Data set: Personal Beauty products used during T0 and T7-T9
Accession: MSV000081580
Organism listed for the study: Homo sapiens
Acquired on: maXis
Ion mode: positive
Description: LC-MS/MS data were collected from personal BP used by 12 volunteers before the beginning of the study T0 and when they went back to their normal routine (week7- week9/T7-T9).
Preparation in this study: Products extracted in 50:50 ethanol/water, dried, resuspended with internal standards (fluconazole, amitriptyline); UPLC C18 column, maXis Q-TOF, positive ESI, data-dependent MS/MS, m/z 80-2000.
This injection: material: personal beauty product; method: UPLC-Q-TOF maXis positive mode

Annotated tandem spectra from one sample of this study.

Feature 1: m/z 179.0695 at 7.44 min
strong, > 10 %	133.0634 [C9H9O+ (loss of CH2O2)], 161.0591 [C10H9O2+ (loss of H2O)], 162.0616, 179.0695 [C10H11O3+ precursor]
weak, ≤ 10 %	134.0674
What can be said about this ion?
Level 2: 4-Methoxycinnamic acid | C10H10O3 | [M+H]+ | COc1ccc(C=CC(=O)O)cc1 Alternative with the same formula: 3-Methoxycinnamic acid (COc1cccc(C=CC(=O)O)c1).

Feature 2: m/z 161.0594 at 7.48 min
strong, > 10 %	133.0647 [C9H9O+ (loss of CO)], 161.0591 [C10H9O2+ precursor]
weak, ≤ 10 %	89.0360, 89.8822, 90.0420, 98.0533, 103.0521, 104.0562, 105.0697 [C8H9+ (loss of C2O2)], 106.0715, 108.9284, 115.1033, 115.9645, 118.0387, 119.0440, 123.0575, 132.0568, 132.9799, 133.0902, 134.0655, 134.0899, 143.0753, 146.0368
Identity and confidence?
The ion is C10H9O2+. Another ion of the same compound would help confirm this.

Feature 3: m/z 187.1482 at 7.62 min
strong, > 10 %	131.0846 [C10H11+ (loss of C4H8)], 187.1485 [C14H19+ precursor]
weak, ≤ 10 %	117.0682, 132.0889, 145.0976, 157.1009 [C12H13+ (loss of C2H6)], 172.1239, 173.1275
Best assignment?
The ion is C14H19+.

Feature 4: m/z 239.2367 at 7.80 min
strong, > 10 %	95.0845 [C7H11+], 109.1011 [C8H13+], 239.2365 [C16H31O+ precursor]
weak, ≤ 10 %	80.0580, 81.0683, 82.0753, 83.0864 [C6H11+], 84.0885, 96.0914, 97.1021 [C7H13+], 110.1024, 110.1225, 111.1169 [C8H15+], 123.1169 [C9H15+], 124.1158, 125.1320 [C9H17+], 126.1397, 129.1268 [C8H17O+], 135.1204, 137.1302, 138.1343, 139.1485 [C10H19+], 151.1473 [C11H19+ (loss of C5H12O)], 180.0731, 185.1234, 208.0628, 208.9268, 221.2238
Annotation?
The ion is C16H31O+.

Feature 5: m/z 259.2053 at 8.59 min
strong, > 10 %	161.0911, 175.1107 [C12H15O+ (loss of C6H12)], 176.1158, 189.1273 [C13H17O+ (loss of C5H10)], 259.2061 [C18H27O+ precursor]
weak, ≤ 10 %	94.0167, 116.9642, 133.0991, 135.0628, 159.0925, 160.0870, 161.1478, 171.1144, 173.1332 [C13H17+ (loss of C5H10O)], 174.0814, 175.1480 [C13H19+ (loss of C5H8O)], 186.1366, 190.1533, 193.0455, 196.1014, 203.1429 [C14H19O+ (loss of C4H8)], 215.1771, 235.8959, 241.1974, 242.1988, 252.9112, 253.8956, 255.9016
Which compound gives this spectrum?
C18H27O+; most likely C18H26O as [M+H]+. No structure assigned. Likely class: Tetralins.
Possible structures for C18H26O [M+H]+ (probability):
32% Tonalide, CC(=O)c1cc2c(cc1C)C(C)(C)C(C)CC2(C)C
10% Versalide, CCc1cc2c(cc1C(C)=O)C(C)(C)CCC2(C)C
4% 1-(2-ethyl-1,1,3,3,6-pentamethyl-2H-inden-5-yl)ethanone, CCC1C(C)(C)c2cc(C)c(C(C)=O)cc2C1(C)C
54% not listed
